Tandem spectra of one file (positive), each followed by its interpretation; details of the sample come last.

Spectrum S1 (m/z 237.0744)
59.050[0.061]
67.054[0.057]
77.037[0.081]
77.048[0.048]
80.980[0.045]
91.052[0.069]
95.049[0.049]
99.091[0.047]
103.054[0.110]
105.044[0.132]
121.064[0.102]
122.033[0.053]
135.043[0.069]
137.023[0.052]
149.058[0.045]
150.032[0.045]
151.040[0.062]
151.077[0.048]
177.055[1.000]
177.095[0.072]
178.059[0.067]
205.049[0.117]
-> Likely formula C12H12O5 ([M+H]+, ion C12H13O5+). Retention 9.6 min.
Peaks: 205.049 C11H9O4+ (CH4O lost) | 177.055 C10H9O3+ (C2H4O2 lost) | 137.023 C7H5O3+ | 135.043 C8H7O2+ | 121.064 C8H9O+ | 103.054 C8H7+ | 95.049 C6H7O+ | 67.054 C5H7+ | 59.050 C3H7O+

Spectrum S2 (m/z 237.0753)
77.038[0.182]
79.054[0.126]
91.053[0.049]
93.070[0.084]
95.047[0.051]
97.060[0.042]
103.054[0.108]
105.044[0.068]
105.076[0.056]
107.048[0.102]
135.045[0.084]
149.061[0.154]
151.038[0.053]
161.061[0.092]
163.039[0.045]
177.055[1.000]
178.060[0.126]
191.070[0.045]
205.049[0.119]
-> Likely formula C12H12O5 ([M+H]+, ion C12H13O5+). Retention 9.6 min.
Peaks: 205.049 C11H9O4+ (CH4O lost) | 191.070 C11H11O3+ (CH2O2 lost) | 177.055 C10H9O3+ (C2H4O2 lost) | 163.039 C9H7O3+ (C3H6O2 lost) | 151.038 C8H7O3+ (C4H6O2 lost) | 135.045 C8H7O2+ | 107.048 C7H7O+ | 103.054 C8H7+ | 93.070 C7H9+ | 79.054 C6H7+ | 77.038 C6H5+

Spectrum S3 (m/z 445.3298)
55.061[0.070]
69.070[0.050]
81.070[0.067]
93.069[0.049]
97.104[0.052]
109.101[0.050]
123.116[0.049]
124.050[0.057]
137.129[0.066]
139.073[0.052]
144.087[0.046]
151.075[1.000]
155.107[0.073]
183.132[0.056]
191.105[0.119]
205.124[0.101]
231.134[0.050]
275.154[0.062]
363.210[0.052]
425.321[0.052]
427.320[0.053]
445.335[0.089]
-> The ion is C28H45O4+. Retention 10.8 min.
Peaks: 445.335 precursor | 427.320 C28H43O3+ (H2O lost) | 191.105 C12H15O2+ | 155.107 C9H15O2+ | 151.075 C9H11O2+ | 123.116 C9H15+ | 109.101 C8H13+ | 93.069 C7H9+ | 81.070 C6H9+ | 69.070 C5H9+

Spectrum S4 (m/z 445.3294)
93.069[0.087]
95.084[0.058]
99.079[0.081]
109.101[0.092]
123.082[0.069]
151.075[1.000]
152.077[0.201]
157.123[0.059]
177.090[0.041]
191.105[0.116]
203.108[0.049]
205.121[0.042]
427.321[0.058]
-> The ion is C28H45O4+. Retention 11.4 min.
Peaks: 427.321 C28H43O3+ (H2O lost) | 205.121 C13H17O2+ | 177.090 C11H13O2+ | 157.123 C9H17O2+ | 151.075 C9H11O2+ | 109.101 C8H13+ | 99.079 C6H11O+

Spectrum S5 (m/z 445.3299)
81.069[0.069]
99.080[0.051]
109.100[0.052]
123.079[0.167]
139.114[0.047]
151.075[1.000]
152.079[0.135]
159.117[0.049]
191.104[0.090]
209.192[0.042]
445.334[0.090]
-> The ion is C28H45O4+. Retention 11.4 min.
Peaks: 445.334 precursor | 159.117 C12H15+ | 151.075 C9H11O2+ | 123.079 C8H11O+ | 99.080 C6H11O+ | 81.069 C6H9+

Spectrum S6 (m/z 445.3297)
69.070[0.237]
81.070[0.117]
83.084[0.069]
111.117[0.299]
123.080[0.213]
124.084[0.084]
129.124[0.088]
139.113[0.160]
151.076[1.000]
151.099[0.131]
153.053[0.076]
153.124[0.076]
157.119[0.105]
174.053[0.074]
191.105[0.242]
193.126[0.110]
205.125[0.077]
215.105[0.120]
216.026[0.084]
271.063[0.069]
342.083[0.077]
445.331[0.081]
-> The ion is C28H45O4+. Likely class: Prenol lipids. Retention 11.6 min.
Peaks: 445.331 precursor | 153.053 C8H9O3+ | 151.076 C9H11O2+ | 123.080 C8H11O+ | 111.117 C8H15+ | 81.070 C6H9+ | 69.070 C5H9+

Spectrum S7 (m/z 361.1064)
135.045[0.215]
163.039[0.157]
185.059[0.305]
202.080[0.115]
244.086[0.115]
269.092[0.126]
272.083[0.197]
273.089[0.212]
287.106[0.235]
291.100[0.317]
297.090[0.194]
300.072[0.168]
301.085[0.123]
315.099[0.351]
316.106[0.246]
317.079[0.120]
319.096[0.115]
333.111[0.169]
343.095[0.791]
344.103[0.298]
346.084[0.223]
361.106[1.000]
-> The ion is C22H17O5+. Retention 12.0 min.
Peaks: 361.106 precursor | 346.084 C21H14O5+• | 344.103 C22H16O4+• | 343.095 C22H15O4+ (H2O lost) | 333.111 C21H17O4+ (CO lost) | 319.096 C20H15O4+ (C2H2O lost) | 317.079 C20H13O4+ (C2H4O lost) | 301.085 C20H13O3+ (C2H4O2 lost) | 297.090 C21H13O2+ (CH2O2 + H2O lost) | 291.100 C19H15O3+ (C3H2O2 lost) | 287.106 C20H15O2+ (C2H2O3 lost) | 273.089 C19H13O2+ (C3H4O3 lost) | 272.083 C19H12O2+• | 185.059 C12H9O2+ | 163.039 C9H7O3+ | 135.045 C8H7O2+

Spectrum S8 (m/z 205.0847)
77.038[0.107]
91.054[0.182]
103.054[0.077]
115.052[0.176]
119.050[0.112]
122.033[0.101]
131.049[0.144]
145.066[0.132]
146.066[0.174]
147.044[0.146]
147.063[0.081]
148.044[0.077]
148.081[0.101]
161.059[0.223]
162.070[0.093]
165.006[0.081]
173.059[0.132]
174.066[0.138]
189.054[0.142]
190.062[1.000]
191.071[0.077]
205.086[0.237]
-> Likely formula C12H12O3 ([M+H]+, ion C12H13O3+). Retention 12.0 min.
Peaks: 205.086 precursor | 191.071 C11H11O3+ (CH2 lost) | 190.062 C11H10O3+• | 189.054 C11H9O3+ (CH4 lost) | 173.059 C11H9O2+ (CH4O lost) | 161.059 C10H9O2+ (C2H4O lost) | 147.044 C9H7O2+ (C3H6O lost) | 131.049 C9H7O+ (C3H6O2 lost) | 103.054 C8H7+ | 91.054 C7H7+ | 77.038 C6H5+
Chance of each structure for C12H12O3 [M+H]+: 6,8-dimethoxynaphthalen-1-ol, COc1cc(OC)c2c(O)cccc2c1, p=0.19 | none of these, p=0.81

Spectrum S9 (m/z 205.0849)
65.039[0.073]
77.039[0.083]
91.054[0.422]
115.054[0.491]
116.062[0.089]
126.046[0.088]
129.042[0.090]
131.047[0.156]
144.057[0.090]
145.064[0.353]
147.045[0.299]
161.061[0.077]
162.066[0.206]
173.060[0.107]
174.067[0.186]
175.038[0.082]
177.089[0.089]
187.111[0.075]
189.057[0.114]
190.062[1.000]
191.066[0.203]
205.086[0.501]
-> Likely formula C12H12O3 ([M+H]+, ion C12H13O3+). Retention 12.1 min.
Peaks: 205.086 precursor | 190.062 C11H10O3+• | 175.038 C10H7O3+ (C2H6 lost) | 174.067 C11H10O2+• | 173.060 C11H9O2+ (CH4O lost) | 162.066 C10H10O2+• | 145.064 C10H9O+ (C2H4O2 lost) | 115.054 C9H7+ (C3H6O3 lost) | 91.054 C7H7+ | 77.039 C6H5+ | 65.039 C5H5+
Chance of each structure for C12H12O3 [M+H]+: 6,8-dimethoxynaphthalen-1-ol, COc1cc(OC)c2c(O)cccc2c1, p=0.19 | none of these, p=0.81

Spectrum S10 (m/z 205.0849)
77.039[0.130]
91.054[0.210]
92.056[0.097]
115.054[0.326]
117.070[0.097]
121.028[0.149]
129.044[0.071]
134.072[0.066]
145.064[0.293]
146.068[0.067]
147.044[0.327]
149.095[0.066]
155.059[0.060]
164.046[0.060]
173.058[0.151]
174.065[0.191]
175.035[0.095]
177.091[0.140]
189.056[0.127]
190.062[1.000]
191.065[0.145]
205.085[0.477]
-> Likely formula C12H12O3 ([M+H]+, ion C12H13O3+). Retention 12.1 min.
Peaks: 205.085 precursor | 190.062 C11H10O3+• | 177.091 C11H13O2+ (CO lost) | 147.044 C9H7O2+ (C3H6O lost) | 145.064 C10H9O+ (C2H4O2 lost) | 121.028 C7H5O2+ (C5H8O lost) | 117.070 C9H9+ (C3H4O3 lost) | 115.054 C9H7+ (C3H6O3 lost) | 91.054 C7H7+
Chance of each structure for C12H12O3 [M+H]+: 6,8-dimethoxynaphthalen-1-ol, COc1cc(OC)c2c(O)cccc2c1, p=0.19 | none of these, p=0.81

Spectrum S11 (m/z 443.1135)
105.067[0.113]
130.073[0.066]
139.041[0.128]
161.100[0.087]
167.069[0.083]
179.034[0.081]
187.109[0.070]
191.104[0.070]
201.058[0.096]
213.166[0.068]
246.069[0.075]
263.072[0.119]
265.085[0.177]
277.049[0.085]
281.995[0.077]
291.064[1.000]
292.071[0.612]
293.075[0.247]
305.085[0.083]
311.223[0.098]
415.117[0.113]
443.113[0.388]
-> Not annotated. Retention 12.3 min.

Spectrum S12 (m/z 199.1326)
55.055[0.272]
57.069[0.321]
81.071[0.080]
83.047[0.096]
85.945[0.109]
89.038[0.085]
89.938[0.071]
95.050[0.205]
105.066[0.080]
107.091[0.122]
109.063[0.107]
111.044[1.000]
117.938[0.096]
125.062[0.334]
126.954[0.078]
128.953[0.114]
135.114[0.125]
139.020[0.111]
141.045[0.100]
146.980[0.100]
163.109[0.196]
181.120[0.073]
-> The ion is C11H19O3+. Retention 13.0 min.
Peaks: 111.044 C6H7O2+ (C5H12O lost) | 95.050 C6H7O+ | 89.038 C7H5+ | 57.069 C4H9+ | 55.055 C4H7+

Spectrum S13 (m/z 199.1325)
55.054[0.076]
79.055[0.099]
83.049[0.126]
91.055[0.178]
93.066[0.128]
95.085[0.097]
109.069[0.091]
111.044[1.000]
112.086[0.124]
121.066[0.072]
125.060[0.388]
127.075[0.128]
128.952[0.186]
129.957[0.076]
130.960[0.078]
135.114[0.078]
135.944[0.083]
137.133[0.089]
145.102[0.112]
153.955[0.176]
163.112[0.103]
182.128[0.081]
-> The ion is C11H19O3+. Retention 13.0 min.
Peaks: 163.112 C11H15O+ (2 H2O lost) | 137.133 C10H17+ (CH2O3 lost) | 127.075 C7H11O2+ (C4H8O lost) | 125.060 C7H9O2+ (C4H10O lost) | 111.044 C6H7O2+ (C5H12O lost) | 95.085 C7H11+ | 91.055 C7H7+ | 83.049 C5H7O+ | 55.054 C4H7+

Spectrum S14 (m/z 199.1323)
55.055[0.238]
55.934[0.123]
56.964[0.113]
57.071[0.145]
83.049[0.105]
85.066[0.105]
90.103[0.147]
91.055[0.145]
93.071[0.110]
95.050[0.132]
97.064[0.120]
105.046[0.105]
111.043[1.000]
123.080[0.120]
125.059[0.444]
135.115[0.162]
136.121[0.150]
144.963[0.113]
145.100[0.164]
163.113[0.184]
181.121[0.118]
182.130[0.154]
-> The ion is C11H19O3+. Retention 13.0 min.
Peaks: 181.121 C11H17O2+ (H2O lost) | 125.059 C7H9O2+ (C4H10O lost) | 123.080 C8H11O+ (C3H8O2 lost) | 111.043 C6H7O2+ (C5H12O lost) | 97.064 C6H9O+ | 95.050 C6H7O+ | 91.055 C7H7+ | 83.049 C5H7O+ | 57.071 C4H9+ | 55.055 C4H7+

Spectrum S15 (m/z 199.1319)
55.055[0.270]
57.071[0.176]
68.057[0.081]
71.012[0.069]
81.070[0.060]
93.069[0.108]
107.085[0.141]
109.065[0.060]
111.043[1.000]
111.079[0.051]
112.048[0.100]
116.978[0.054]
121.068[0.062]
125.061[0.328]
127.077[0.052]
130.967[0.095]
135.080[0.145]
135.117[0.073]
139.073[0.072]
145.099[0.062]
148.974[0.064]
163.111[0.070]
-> Likely formula C11H18O3 ([M+H]+, ion C11H19O3+). Retention 13.0 min.
Peaks: 163.111 C11H15O+ (2 H2O lost) | 135.117 C10H15+ (CH2O2 + H2O lost) | 135.080 C9H11O+ (C2H8O2 lost) | 111.043 C6H7O2+ (C5H12O lost) | 109.065 C7H9O+ (C4H10O2 lost) | 107.085 C8H11+ (C3H8O3 lost) | 93.069 C7H9+ | 81.070 C6H9+ | 71.012 C3H3O2+ | 55.055 C4H7+

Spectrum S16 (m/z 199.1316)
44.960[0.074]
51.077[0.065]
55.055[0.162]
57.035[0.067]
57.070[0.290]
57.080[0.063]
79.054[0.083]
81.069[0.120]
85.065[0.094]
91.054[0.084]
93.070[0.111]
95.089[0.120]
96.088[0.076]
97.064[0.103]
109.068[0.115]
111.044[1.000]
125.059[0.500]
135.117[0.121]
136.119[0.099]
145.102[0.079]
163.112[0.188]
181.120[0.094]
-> The ion is C11H19O3+. Retention 13.0 min.
Peaks: 163.112 C11H15O+ (2 H2O lost) | 145.102 C11H13+ (3 H2O lost) | 135.117 C10H15+ (CH2O2 + H2O lost) | 125.059 C7H9O2+ (C4H10O lost) | 111.044 C6H7O2+ (C5H12O lost) | 97.064 C6H9O+ | 93.070 C7H9+ | 91.054 C7H7+ | 85.065 C5H9O+ | 81.069 C6H9+ | 79.054 C6H7+ | 57.070 C4H9+ | 55.055 C4H7+

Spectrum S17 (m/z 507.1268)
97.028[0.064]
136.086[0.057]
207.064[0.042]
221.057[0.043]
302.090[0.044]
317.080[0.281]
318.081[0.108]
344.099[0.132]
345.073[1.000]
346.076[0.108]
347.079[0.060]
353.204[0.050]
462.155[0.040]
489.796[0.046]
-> Unassigned. Retention 13.4 min.

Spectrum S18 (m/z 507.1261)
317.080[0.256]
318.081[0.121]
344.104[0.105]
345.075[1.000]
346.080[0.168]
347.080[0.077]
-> Unknown. Retention 13.4 min.

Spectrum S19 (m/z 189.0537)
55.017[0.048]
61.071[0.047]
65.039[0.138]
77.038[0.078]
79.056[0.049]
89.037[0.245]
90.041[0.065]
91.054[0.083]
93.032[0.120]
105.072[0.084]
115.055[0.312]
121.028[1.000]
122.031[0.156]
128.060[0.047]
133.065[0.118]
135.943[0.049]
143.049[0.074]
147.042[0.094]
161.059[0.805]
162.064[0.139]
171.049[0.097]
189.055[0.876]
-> Level 3: C11H8O3 | [M+H]+ | Plumbagin or isomer | CC1=CC(=O)c2c(O)cccc2C1=O. Retention 13.5 min.
Peaks: 189.055 precursor | 161.059 C10H9O2+ (CO lost) | 143.049 C10H7O+ (CH2O2 lost) | 133.065 C9H9O+ (C2O2 lost) | 121.028 C7H5O2+ (C4H4O lost) | 115.055 C9H7+ (C2H2O3 lost)

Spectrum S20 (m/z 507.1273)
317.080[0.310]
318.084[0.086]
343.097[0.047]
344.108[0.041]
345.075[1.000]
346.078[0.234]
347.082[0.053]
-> Unknown. Retention 13.5 min.

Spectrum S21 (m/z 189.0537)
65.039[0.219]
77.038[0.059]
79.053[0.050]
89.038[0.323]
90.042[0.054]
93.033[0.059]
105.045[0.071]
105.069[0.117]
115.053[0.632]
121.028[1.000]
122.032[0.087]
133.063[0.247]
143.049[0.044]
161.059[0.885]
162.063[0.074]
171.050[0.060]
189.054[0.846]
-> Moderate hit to Plumbagin, CC1=CC(=O)c2c(O)cccc2C1=O; C11H8O3 as [M+H]+. The formula is firmer than the structure. Retention 13.6 min.
Peaks: 189.054 precursor | 161.059 C10H9O2+ (CO lost) | 143.049 C10H7O+ (CH2O2 lost) | 121.028 C7H5O2+ (C4H4O lost) | 115.053 C9H7+ (C2H2O3 lost)

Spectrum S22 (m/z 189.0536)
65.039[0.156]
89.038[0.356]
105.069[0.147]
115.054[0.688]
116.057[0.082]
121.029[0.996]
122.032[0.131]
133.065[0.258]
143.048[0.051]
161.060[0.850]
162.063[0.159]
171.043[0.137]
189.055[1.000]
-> Level 3: C11H8O3 | [M+H]+ | Plumbagin or isomer | CC1=CC(=O)c2c(O)cccc2C1=O. Retention 13.6 min.
Peaks: 189.055 precursor | 171.043 C11H7O2+ (H2O lost) | 161.060 C10H9O2+ (CO lost) | 143.048 C10H7O+ (CH2O2 lost) | 133.065 C9H9O+ (C2O2 lost) | 121.029 C7H5O2+ (C4H4O lost) | 115.054 C9H7+ (C2H2O3 lost)

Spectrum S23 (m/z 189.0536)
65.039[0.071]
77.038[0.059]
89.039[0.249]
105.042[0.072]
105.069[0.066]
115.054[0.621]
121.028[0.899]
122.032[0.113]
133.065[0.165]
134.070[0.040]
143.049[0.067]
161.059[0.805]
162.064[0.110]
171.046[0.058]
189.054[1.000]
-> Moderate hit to Plumbagin, CC1=CC(=O)c2c(O)cccc2C1=O; C11H8O3 as [M+H]+. The formula is firmer than the structure. Retention 13.6 min.
Peaks: 189.054 precursor | 161.059 C10H9O2+ (CO lost) | 143.049 C10H7O+ (CH2O2 lost) | 133.065 C9H9O+ (C2O2 lost) | 121.028 C7H5O2+ (C4H4O lost) | 115.054 C9H7+ (C2H2O3 lost)

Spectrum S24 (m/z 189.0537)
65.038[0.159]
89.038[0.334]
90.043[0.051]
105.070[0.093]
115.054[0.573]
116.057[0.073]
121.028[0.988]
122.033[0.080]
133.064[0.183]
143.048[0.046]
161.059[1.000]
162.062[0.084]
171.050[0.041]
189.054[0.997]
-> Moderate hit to Plumbagin, c1(O)cccc2c1C(=O)C=C(C)C2=O; C11H8O3 as [M+H]+. The formula is firmer than the structure. Retention 13.6 min.
Peaks: 189.054 precursor | 161.059 C10H9O2+ (CO lost) | 143.048 C10H7O+ (CH2O2 lost) | 133.064 C9H9O+ (C2O2 lost) | 121.028 C7H5O2+ (C4H4O lost) | 115.054 C9H7+ (C2H2O3 lost)

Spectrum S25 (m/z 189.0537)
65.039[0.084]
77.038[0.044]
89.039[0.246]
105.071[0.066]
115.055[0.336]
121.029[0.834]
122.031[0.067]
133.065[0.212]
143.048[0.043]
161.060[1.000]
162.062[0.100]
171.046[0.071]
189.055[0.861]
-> [M+H]+ of C11H8O3. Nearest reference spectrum Plumbagin, CC1=CC(=O)c2c(O)cccc2C1=O; the fit is partial, so an isomer is as likely. Retention 13.6 min.
Peaks: 189.055 precursor | 161.060 C10H9O2+ (CO lost) | 143.048 C10H7O+ (CH2O2 lost) | 133.065 C9H9O+ (C2O2 lost) | 121.029 C7H5O2+ (C4H4O lost) | 115.055 C9H7+ (C2H2O3 lost)

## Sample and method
Sample origin: Nepenthes x ventrata
Acquired on: Bruker Daltonics maXis series
Study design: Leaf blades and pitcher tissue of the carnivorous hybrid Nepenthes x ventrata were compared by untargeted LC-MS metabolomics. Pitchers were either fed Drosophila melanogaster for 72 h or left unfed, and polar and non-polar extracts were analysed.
Treatment: untreated (no prey)
Method: concentrated injection, positive mode
Extract: polar (methanol buffer)
Time: 72 h
Material: leaf blade
Project: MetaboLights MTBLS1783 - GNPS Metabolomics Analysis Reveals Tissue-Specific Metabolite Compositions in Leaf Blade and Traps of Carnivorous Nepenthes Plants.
Keywords: GNPS Metabolomics MetaboLights
